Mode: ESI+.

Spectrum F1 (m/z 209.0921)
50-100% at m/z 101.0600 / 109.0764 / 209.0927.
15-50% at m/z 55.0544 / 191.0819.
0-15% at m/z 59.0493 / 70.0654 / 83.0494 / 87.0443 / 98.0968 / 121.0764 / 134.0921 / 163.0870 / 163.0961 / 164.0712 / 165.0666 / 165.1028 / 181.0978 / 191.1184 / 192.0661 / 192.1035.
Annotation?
Assigned ions: 109.0764 C6H9N2+, 101.0600 C5H9O2+, 55.0544 C4H7+. C10H13N2O3+; most likely C10H12N2O3 as [M+H]+. No structure assigned. Energy setting: 30.

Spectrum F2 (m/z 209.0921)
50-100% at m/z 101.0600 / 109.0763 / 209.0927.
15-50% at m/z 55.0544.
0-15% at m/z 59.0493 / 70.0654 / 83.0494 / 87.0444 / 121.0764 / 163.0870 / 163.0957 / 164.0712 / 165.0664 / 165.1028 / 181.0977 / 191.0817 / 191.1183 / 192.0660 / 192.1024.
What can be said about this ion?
C10H13N2O3+; most likely C10H12N2O3 as [M+H]+. No structure assigned. Energy setting: 30.

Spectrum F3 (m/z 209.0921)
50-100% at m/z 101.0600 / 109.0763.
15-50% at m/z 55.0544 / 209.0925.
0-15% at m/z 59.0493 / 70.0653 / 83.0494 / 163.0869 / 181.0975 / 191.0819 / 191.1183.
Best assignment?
Fragments: 109.0763 C6H9N2+, 101.0600 C5H9O2+. C10H13N2O3+; most likely C10H12N2O3 as [M+H]+. No structure assigned. Energy setting: 30.

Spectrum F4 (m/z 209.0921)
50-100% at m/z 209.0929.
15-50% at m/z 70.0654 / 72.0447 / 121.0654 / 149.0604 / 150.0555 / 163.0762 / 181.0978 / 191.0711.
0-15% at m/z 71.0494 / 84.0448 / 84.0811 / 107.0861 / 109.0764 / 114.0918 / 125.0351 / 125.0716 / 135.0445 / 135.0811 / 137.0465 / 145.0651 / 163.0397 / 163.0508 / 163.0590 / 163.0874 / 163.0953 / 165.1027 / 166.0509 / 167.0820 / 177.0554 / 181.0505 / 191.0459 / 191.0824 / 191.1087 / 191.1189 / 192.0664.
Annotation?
Tentative composition C10H13N2O3+. Energy setting: 30.

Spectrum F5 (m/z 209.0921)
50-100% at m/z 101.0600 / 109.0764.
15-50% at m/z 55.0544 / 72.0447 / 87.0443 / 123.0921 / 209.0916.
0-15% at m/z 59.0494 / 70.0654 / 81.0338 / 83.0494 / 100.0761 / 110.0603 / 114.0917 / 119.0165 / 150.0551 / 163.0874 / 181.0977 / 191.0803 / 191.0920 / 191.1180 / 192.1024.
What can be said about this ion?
C10H13N2O3+; most likely C10H12N2O3 as [M+H]+. No structure assigned. Energy setting: 30.

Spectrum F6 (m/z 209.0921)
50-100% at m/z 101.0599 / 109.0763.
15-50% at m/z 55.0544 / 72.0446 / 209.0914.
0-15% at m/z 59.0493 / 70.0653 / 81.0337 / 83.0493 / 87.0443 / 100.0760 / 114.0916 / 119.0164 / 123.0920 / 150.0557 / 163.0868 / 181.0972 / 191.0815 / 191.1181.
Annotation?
Peaks explained: 109.0763 C6H9N2+, 101.0599 C5H9O2+, 55.0544 C4H7+. C10H13N2O3+; most likely C10H12N2O3 as [M+H]+. No structure assigned. Energy setting: 30.

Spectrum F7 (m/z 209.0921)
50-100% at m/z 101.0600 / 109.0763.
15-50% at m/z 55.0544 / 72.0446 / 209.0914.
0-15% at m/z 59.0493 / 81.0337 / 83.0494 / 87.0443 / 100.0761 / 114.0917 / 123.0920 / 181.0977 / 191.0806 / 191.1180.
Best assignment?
C10H13N2O3+; most likely C10H12N2O3 as [M+H]+. No structure assigned. Energy setting: 30.

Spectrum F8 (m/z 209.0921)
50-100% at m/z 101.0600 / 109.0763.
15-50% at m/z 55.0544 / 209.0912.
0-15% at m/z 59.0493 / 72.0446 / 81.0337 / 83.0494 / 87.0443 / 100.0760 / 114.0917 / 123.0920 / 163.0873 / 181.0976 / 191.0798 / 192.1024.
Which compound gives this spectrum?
Peaks explained: 109.0763 C6H9N2+, 101.0600 C5H9O2+, 72.0446 C3H6NO+, 55.0544 C4H7+. C10H13N2O3+; most likely C10H12N2O3 as [M+H]+. No structure assigned. Energy setting: 30.

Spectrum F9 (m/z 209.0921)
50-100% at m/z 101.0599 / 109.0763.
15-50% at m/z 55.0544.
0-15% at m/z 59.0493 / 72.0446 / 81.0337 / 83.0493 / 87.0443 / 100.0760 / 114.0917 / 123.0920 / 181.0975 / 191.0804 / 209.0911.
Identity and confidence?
C10H13N2O3+; most likely C10H12N2O3 as [M+H]+. No structure assigned. Energy setting: 30.

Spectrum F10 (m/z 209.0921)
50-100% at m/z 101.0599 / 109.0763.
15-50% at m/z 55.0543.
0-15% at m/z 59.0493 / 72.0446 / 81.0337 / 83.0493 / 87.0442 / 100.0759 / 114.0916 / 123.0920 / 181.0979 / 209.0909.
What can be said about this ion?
C10H13N2O3+; most likely C10H12N2O3 as [M+H]+. No structure assigned. Energy setting: 30.

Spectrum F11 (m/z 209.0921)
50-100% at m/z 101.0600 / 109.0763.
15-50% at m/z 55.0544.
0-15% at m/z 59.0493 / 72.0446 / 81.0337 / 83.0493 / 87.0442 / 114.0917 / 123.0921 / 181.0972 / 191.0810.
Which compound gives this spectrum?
Assigned ions: 109.0763 C6H9N2+, 101.0600 C5H9O2+, 55.0544 C4H7+. C10H13N2O3+; most likely C10H12N2O3 as [M+H]+. No structure assigned. Energy setting: 30.

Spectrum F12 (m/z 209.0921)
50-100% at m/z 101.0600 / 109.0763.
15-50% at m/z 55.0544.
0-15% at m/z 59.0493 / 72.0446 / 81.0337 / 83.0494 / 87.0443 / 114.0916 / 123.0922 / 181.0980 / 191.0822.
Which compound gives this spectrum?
C10H13N2O3+; most likely C10H12N2O3 as [M+H]+. No structure assigned. Energy setting: 30.

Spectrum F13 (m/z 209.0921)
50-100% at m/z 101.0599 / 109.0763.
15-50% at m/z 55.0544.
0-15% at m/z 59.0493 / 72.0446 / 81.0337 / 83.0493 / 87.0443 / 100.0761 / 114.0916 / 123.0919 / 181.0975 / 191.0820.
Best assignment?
Assigned ions: 109.0763 C6H9N2+, 101.0599 C5H9O2+, 83.0493 C5H7O+, 55.0544 C4H7+. C10H13N2O3+; most likely C10H12N2O3 as [M+H]+. No structure assigned. Energy setting: 30.

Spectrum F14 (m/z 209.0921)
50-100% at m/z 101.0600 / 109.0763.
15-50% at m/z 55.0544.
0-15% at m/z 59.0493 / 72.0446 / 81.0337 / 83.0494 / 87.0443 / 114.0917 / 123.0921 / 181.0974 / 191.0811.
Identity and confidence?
Assigned ions: 109.0763 C6H9N2+, 101.0600 C5H9O2+, 83.0494 C5H7O+, 72.0446 C3H6NO+, 59.0493 C3H7O+, 55.0544 C4H7+. C10H13N2O3+; most likely C10H12N2O3 as [M+H]+. No structure assigned. Energy setting: 30.

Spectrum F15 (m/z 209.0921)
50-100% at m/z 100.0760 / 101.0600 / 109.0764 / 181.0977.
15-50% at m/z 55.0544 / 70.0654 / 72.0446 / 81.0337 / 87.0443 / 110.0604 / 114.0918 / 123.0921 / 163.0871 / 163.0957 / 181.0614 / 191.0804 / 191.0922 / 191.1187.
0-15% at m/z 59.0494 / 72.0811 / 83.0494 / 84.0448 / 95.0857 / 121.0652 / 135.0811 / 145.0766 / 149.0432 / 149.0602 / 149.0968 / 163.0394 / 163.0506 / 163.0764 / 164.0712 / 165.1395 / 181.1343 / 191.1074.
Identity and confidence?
C10H13N2O3+; most likely C10H12N2O3 as [M+H]+. No structure assigned. Energy setting: 30.

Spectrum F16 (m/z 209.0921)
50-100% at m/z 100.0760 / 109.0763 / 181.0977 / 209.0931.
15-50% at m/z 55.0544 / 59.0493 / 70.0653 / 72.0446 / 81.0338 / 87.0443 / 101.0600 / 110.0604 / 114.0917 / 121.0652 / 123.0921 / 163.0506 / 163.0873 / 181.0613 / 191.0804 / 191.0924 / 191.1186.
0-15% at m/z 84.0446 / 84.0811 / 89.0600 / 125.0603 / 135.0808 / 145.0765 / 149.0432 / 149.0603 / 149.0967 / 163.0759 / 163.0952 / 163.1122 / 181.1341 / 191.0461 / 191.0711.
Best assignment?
Peaks explained: 181.0977 C9H13N2O2+, 109.0763 C6H9N2+, 101.0600 C5H9O2+, 100.0760 C5H10NO+, 81.0338 C5H5O+, 72.0446 C3H6NO+. C10H13N2O3+; most likely C10H12N2O3 as [M+H]+. No structure assigned. Energy setting: 30.

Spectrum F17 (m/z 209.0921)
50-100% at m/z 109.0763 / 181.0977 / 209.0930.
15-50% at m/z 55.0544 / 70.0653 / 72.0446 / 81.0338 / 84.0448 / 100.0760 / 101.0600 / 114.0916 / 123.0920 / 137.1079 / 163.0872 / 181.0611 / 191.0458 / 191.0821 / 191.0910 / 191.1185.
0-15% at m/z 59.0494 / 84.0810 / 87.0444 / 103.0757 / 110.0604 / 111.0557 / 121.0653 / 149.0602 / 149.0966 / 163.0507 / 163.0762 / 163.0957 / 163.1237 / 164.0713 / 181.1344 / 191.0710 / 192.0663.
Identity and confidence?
Fragments: 181.0977 C9H13N2O2+, 109.0763 C6H9N2+. Ion formula C10H13N2O3+; adduct and structure open. Energy setting: 30.

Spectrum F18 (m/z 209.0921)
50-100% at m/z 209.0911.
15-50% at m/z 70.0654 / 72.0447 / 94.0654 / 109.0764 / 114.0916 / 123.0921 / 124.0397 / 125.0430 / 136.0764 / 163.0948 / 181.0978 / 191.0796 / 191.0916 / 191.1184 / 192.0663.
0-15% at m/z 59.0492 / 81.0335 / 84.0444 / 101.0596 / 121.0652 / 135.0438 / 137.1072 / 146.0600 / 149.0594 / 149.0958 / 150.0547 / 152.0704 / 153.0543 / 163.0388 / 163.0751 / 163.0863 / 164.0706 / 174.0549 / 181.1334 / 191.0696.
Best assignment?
Ion formula C10H13N2O3+; adduct and structure open. Energy setting: 30.

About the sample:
Instrument: Thermo Orbitrap Exploris 480
Extract: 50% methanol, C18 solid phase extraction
Clinical group: ME/CFS patient
Material: feces
Sample metadata: sample source: Fecal sample; chromatography: Reversed phase; CORTECS UPLC T3 (50 x 2.1mm, 1.6um); condition: MECFS
Project: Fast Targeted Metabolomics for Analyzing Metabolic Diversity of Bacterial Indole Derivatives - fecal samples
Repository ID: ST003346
